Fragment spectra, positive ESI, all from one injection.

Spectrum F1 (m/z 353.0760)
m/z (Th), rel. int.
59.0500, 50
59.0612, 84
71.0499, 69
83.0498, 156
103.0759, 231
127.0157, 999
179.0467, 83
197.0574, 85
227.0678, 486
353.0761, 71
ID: Likely formula C9H22O10P2 ([M+H]+, ion C9H23O10P2+). Estimated probability 0.92. RT = 0.6 min.
Peak assignments: 353.0761 precursor; 227.0678 C7H16O6P+ loss of C2H7O4P; 197.0574 C6H14O5P+ loss of C3H9O5P; 179.0467 C6H12O4P+ loss of C3H11O6P; 127.0157 C2H8O4P+; 103.0759 C5H11O2+; 83.0498 C5H7O+; 71.0499 C4H7O+; 59.0500 C3H7O+
Structure candidates for C9H22O10P2 [M+H]+, most likely first: 0.21 COP(=O)(OC)OCC(CO)(CO)COP(=O)(OC)OC (in silico); 0.79 not listed

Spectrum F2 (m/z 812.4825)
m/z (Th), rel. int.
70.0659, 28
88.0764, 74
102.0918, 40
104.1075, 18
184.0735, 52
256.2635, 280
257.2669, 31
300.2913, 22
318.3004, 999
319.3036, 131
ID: No confident match or formula. RT = 0.9 min

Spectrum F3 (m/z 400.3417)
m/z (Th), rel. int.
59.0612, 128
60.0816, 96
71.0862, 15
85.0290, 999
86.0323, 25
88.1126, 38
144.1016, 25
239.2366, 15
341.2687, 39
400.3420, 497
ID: Composition C23H46NO4+; not identified further. Estimated probability 1.00. RT = 1.5 min.
Peak assignments: 400.3420 precursor; 85.0290 C4H5O2+; 60.0816 C3H10N+

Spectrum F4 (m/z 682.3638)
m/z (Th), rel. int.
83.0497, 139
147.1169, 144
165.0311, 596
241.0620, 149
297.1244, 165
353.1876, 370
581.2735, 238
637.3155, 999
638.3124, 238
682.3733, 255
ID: Formula C37H44FN9O3 ([M+H]+), rings plus double bonds: 20. No structure assigned. RT = 2.5 min.
Peak assignments: 638.3124 C35H39FN8O3+•; 637.3155 C36H40FN7O3+•; 581.2735 C36H32FN7+•; 241.0620 C13H9N2O3+; 165.0311 C7H5N2O3+; 147.1169 C11H15+; 83.0497 C5H7O+

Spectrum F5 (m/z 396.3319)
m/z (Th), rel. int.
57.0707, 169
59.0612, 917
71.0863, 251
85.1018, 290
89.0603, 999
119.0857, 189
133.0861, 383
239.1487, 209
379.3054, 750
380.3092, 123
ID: Likely formula C20H42O6 ([M+NH4]+, ion C20H46NO6+). Likely class: Organooxygen compounds. Estimated probability 0.95. RT = 1.2 min.
Peak assignments: 379.3054 C20H43O6+ loss of NH3; 239.1487 C10H23O6+ loss of C10H23N; 133.0861 C6H13O3+; 119.0857 C9H11+; 89.0603 C4H9O2+; 85.1018 C6H13+; 71.0863 C5H11+; 57.0707 C4H9+
Structure candidates for C20H42O6 [M+NH4]+, most likely first: 0.52 2-[2-[2-[2-(2-decoxyethoxy)ethoxy]ethoxy]ethoxy]ethanol, CCCCCCCCCCOCCOCCOCCOCCOCCO; 0.06 CCCCC(C)CCCCOCCOCCOCCOCCOCCO; 0.05 CCCCCCC(C)CCOCCOCCOCCOCCOCCO; 0.04 CC(C)CCCCCCCOCCOCCOCCOCCOCCO; 0.04 CCCCCC(C)CCCOCCOCCOCCOCCOCCO; 0.29 not listed

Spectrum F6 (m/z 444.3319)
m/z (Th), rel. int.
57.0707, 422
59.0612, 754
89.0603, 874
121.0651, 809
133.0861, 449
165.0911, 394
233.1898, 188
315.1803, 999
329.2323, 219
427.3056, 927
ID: Composition C24H46NO6+; not identified further. Estimated probability 1.00. RT = 1.2 min.
Peak assignments: 427.3056 C24H43O6+ loss of NH3; 329.2323 C18H33O5+ loss of C6H13NO; 315.1803 C16H27O6+ loss of C8H19N; 233.1898 C16H25O+; 165.0911 C10H13O2+; 121.0651 C8H9O+; 57.0707 C4H9+

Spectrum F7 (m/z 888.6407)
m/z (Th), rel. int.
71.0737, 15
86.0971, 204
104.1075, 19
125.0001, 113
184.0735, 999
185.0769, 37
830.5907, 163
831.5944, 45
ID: Lipid PC 44:7 (C52H90NO8P, [M+H]+); chains and positions are not fixed. Estimated probability 0.98. RT = 4.5 min.
Peak assignments: 125.0001 C2H6O4P+; 86.0971 C5H12N+

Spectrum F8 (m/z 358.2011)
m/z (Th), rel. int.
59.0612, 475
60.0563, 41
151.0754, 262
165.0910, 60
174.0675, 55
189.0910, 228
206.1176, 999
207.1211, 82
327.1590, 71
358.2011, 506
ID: Composition C21H28NO4+; not identified further. Estimated probability 1.00. RT = 0.7 min.
Peak assignments: 358.2011 precursor; 327.1590 C20H23O4+ loss of CH5N; 206.1176 C12H16NO2+ loss of C9H12O2; 189.0910 C12H13O2+ loss of C9H15NO2; 165.0910 C10H13O2+ loss of C11H15NO2; 151.0754 C9H11O2+

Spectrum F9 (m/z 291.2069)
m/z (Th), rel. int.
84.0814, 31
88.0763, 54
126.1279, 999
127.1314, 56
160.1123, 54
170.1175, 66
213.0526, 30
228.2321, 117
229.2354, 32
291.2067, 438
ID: Likely formula C17H26N2O2 ([M+H]+, ion C17H27N2O2+). Estimated probability 0.90. RT = 0.8 min.
Peak assignments: 291.2067 precursor; 170.1175 C9H16NO2+ loss of C8H11N; 160.1123 C11H14N+ loss of C6H13NO2; 126.1279 C8H16N+ loss of C9H11NO2; 88.0763 C4H10NO+

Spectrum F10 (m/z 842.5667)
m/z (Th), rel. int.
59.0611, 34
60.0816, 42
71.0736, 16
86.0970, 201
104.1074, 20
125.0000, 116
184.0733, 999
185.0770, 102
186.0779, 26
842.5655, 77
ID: Level 4: C49H81NO8P+. RT = 5.6 min.
Peak assignments: 842.5655 precursor; 125.0000 C2H6O4P+; 86.0970 C5H12N+; 60.0816 C3H10N+

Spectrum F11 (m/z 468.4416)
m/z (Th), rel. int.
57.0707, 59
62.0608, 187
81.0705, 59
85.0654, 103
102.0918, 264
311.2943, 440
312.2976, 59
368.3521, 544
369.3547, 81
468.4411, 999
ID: Likely formula C29H57NO3 ([M+H]+, ion C29H58NO3+). Estimated probability 0.95. RT = 4.1 min.
Peak assignments: 468.4411 precursor; 368.3521 C23H46NO2+ loss of C6H12O; 311.2943 C20H39O2+ loss of C9H19NO; 102.0918 C5H12NO+; 85.0654 C5H9O+; 81.0705 C6H9+; 62.0608 C2H8NO+; 57.0707 C4H9+
Structure candidates for C29H57NO3 [M+H]+, most likely first: 0.49 CCCCCCCCCCCCCCCCCC(=O)OCCN1C(C)(C)CC(O)CC1(C)C; 0.51 not listed

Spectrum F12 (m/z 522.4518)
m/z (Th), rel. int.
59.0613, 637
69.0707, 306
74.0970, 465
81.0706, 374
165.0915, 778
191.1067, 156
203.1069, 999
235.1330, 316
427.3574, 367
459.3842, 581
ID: Composition C32H60NO4+; not identified further. Estimated probability 0.99. RT = 4.8 min.
Peak assignments: 459.3842 C30H51O3+ loss of C2H9NO; 427.3574 C29H47O2+ loss of C3H13NO2; 235.1330 C14H19O3+; 203.1069 C13H15O2+; 191.1067 C12H15O2+; 165.0915 C10H13O2+; 81.0706 C6H9+; 69.0707 C5H9+

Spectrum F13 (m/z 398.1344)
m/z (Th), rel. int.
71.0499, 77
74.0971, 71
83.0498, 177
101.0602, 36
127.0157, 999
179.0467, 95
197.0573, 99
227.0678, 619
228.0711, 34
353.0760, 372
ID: Likely formula C11H26O10P2 ([M+NH4]+, ion C11H30NO10P2+). Estimated probability 0.92. RT = 0.7 min.
Peak assignments: 353.0760 C9H23O10P2+ loss of C2H7N; 227.0678 C7H16O6P+ loss of C4H14NO4P; 197.0573 C6H14O5P+; 179.0467 C6H12O4P+; 127.0157 C2H8O4P+; 83.0498 C5H7O+; 71.0499 C4H7O+
Structure candidates for C11H26O10P2 [M+NH4]+, most likely first: 0.22 CCOP(=O)(OCC)OCC(CO)(CO)COP(=O)(OC)OC (in silico); 0.78 not listed

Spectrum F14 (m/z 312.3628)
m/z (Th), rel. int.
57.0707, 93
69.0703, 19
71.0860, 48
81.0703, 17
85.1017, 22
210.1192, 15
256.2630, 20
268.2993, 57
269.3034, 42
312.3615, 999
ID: Composition C21H46N+; not identified further. Likely class: Organonitrogen compounds. Estimated probability 0.99. RT = 3.4 min.
Peak assignments: 312.3615 precursor; 268.2993 C18H38N+ loss of C3H8; 85.1017 C6H13+; 71.0860 C5H11+; 69.0703 C5H9+; 57.0707 C4H9+

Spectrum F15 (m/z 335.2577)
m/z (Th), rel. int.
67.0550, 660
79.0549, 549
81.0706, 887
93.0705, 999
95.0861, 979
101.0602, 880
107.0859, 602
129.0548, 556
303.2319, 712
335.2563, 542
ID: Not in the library, but it fragments like FA 20:4;O offset by +14.0157 = +CH2. That gives C21H34O3 ([M+H]+). Reads as one more CH2 (methylated form or homolog). The formula is firmer than the structure. RT = 1.4 min.
Peak assignments: 335.2563 precursor; 303.2319 C20H31O2+ loss of CH4O; 129.0548 C6H9O3+; 107.0859 C8H11+; 101.0602 C5H9O2+; 95.0861 C7H11+; 93.0705 C7H9+; 81.0706 C6H9+; 79.0549 C6H7+; 67.0550 C5H7+

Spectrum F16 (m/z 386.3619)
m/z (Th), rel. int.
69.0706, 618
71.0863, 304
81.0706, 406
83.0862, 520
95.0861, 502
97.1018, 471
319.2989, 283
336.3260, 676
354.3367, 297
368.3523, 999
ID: Composition C23H48NO3+; not identified further. Estimated probability 0.99. RT = 1.7 min.
Peak assignments: 368.3523 C23H46NO2+ loss of H2O; 354.3367 C22H44NO2+ loss of CH4O; 336.3260 C22H42NO+ loss of CH6O2; 319.2989 C22H39O+ loss of CH9NO2; 97.1018 C7H13+; 95.0861 C7H11+; 83.0862 C6H11+; 81.0706 C6H9+; 71.0863 C5H11+; 69.0706 C5H9+

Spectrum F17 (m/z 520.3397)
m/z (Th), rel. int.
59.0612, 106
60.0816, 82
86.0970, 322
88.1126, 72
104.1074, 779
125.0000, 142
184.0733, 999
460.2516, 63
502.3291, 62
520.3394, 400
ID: Likely formula C26H50NO7P ([M+H]+, ion C26H51NO7P+). Estimated probability 0.95. RT = 1.5 min.
Peak assignments: 520.3394 precursor; 502.3291 C26H49NO6P+ loss of H2O; 125.0000 C2H6O4P+; 104.1074 C5H14NO+; 88.1126 C5H14N+; 86.0970 C5H12N+; 60.0816 C3H10N+

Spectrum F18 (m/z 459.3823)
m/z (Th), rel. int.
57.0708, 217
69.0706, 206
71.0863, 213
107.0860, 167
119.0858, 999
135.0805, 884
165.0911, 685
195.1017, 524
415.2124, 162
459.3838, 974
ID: Composition C30H51O3+; not identified further. Estimated probability 0.93. RT = 6.2 min.
Peak assignments: 459.3838 precursor; 195.1017 C11H15O3+; 165.0911 C10H13O2+; 135.0805 C9H11O+; 119.0858 C9H11+; 107.0860 C8H11+; 71.0863 C5H11+; 69.0706 C5H9+; 57.0708 C4H9+

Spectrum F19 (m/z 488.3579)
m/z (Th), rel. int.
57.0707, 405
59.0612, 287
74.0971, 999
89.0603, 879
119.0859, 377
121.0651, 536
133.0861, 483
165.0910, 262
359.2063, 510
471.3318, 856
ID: Composition C26H50NO7+; not identified further. Estimated probability 1.00. RT = 1.1 min.
Peak assignments: 471.3318 C26H47O7+ loss of NH3; 359.2063 C18H31O7+ loss of C8H19N; 165.0910 C10H13O2+; 121.0651 C8H9O+; 119.0859 C9H11+; 57.0707 C4H9+

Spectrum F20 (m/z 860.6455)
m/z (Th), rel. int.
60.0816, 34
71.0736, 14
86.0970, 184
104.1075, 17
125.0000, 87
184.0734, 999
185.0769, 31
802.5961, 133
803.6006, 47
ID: Best ion formula, uncertain: C51H91NO7P+. RT = 6.2 min.
Peak assignments: 125.0000 C2H6O4P+; 86.0970 C5H12N+

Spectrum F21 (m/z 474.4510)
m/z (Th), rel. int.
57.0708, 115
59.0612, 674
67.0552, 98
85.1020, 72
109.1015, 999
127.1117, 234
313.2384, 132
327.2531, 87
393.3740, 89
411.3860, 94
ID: Likely formula C28H56O4 ([M+NH4]+, ion C28H60NO4+). Estimated probability 0.97. RT = 4.4 min.
Peak assignments: 411.3860 C26H51O3+ loss of C2H9NO; 393.3740 C26H49O2+ loss of C2H11NO2; 127.1117 C8H15O+; 109.1015 C8H13+; 85.1020 C6H13+; 67.0552 C5H7+; 57.0708 C4H9+

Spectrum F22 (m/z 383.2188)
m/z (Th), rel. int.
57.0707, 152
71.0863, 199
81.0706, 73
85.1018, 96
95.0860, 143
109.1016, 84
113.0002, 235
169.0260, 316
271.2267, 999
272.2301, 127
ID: Likely formula C17H35O7P ([M+H]+, ion C17H36O7P+). Estimated probability 0.95. RT = 1.0 min.
Peak assignments: 271.2267 C16H31O3+ loss of CH5O4P; 169.0260 C4H10O5P+; 113.0002 CH6O4P+; 109.1016 C8H13+; 95.0860 C7H11+; 85.1018 C6H13+; 81.0706 C6H9+; 71.0863 C5H11+; 57.0707 C4H9+
Structure candidates for C17H35O7P [M+H]+, most likely first: 0.15 CCCCCCCCCCCCC(=O)OCC(O)COP(=O)(O)OC (in silico); 0.85 not listed

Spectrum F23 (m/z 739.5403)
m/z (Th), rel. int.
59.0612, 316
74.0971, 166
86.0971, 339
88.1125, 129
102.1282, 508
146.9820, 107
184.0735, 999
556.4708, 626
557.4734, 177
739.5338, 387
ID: Composition C39H77N2NaO7P+; not identified further. Estimated probability 0.96. RT = 3.4 min.
Peak assignments: 739.5338 precursor; 146.9820 C2H5NaO4P+; 102.1282 C6H16N+; 88.1125 C5H14N+; 86.0971 C5H12N+; 74.0971 C4H12N+; 59.0612 C2H7N2+

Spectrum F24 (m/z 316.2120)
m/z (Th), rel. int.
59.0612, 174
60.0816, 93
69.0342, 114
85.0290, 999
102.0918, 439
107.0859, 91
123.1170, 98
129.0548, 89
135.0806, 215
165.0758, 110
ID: Lipid: CAR 9:1;O (C16H29NO5, [M+H]+). Only the carbons, unsaturation and extra oxygens of the chain are known. RT = 0.8 min.
Peak assignments: 165.0758 C6H13O5+ loss of C10H17N; 135.0806 C9H11O+ loss of C7H19NO4; 129.0548 C6H9O3+ loss of C10H21NO2; 123.1170 C9H15+ loss of C7H15NO5; 107.0859 C8H11+; 102.0918 C5H12NO+; 85.0290 C4H5O2+; 69.0342 C4H5O+; 60.0816 C3H10N+

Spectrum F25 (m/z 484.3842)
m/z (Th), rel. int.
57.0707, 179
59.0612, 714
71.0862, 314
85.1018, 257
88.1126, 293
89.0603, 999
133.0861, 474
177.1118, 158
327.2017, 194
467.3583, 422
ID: Composition C24H54NO8+; not identified further. Estimated probability 1.00. RT = 1.2 min.
Peak assignments: 467.3583 C24H51O8+ loss of NH3; 327.2017 C14H31O8+ loss of C10H23N; 177.1118 C8H17O4+; 133.0861 C6H13O3+; 89.0603 C4H9O2+; 85.1018 C6H13+; 71.0862 C5H11+; 57.0707 C4H9+

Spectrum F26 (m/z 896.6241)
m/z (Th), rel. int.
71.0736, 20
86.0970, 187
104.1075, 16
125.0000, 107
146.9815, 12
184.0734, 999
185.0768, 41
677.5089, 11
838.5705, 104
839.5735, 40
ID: No confident match or formula. RT = 5.9 min

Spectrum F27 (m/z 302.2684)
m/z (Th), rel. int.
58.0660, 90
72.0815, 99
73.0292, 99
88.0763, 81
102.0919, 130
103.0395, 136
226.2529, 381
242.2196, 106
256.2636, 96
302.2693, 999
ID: Likely formula C17H35NO3 ([M+H]+, ion C17H36NO3+). Estimated probability 0.83. RT = 1.0 min.
Peak assignments: 302.2693 precursor; 256.2636 C16H34NO+ loss of CH2O2; 226.2529 C15H32N+ loss of C2H4O3; 103.0395 C4H7O3+ loss of C13H29N; 102.0919 C5H12NO+; 88.0763 C4H10NO+; 73.0292 C3H5O2+; 72.0815 C4H10N+; 58.0660 C3H8N+

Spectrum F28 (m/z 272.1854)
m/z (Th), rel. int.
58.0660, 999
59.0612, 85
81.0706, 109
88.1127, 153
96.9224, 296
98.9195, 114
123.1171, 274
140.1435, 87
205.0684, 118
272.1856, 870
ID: Likely formula C14H25NO4 ([M+H]+, ion C14H26NO4+). Estimated probability 0.94. RT = 0.7 min.
Peak assignments: 272.1856 precursor; 140.1435 C9H18N+ loss of C5H8O4; 123.1171 C9H15+ loss of C5H11NO4; 88.1127 C5H14N+ loss of C9H12O4; 81.0706 C6H9+ loss of C8H17NO4; 58.0660 C3H8N+
Structure candidates for C14H25NO4 [M+H]+, most likely first: 0.28 CC1(C)CC(OC(=O)CCCC(=O)O)CC(C)(C)N1; 0.21 COC(=O)CCC(=O)OC1CC(C)(C)NC(C)(C)C1; 0.51 not listed

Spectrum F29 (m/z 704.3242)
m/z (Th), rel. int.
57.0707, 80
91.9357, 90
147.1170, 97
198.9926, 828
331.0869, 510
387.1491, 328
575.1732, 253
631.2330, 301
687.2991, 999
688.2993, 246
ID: The ion is best explained as C39H45F3N5O2S+. RT = 2.8 min.
Peak assignments: 688.2993 C38H41F3N5O2S+ loss of CH4; 687.2991 C39H42F3N4O2S+ loss of NH3; 631.2330 C35H34F3N4O2S+ loss of C4H11N; 575.1732 C31H26F3N4O2S+ loss of C8H19N; 147.1170 C11H15+; 57.0707 C4H9+

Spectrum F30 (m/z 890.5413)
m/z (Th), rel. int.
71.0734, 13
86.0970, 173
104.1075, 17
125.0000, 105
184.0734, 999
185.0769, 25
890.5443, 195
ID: Not annotated. RT = 5.7 min

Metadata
Organism: Homo sapiens
This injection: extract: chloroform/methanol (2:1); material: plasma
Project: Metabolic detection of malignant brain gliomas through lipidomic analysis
Tags: Malignant brain gliomas, Lipidomics
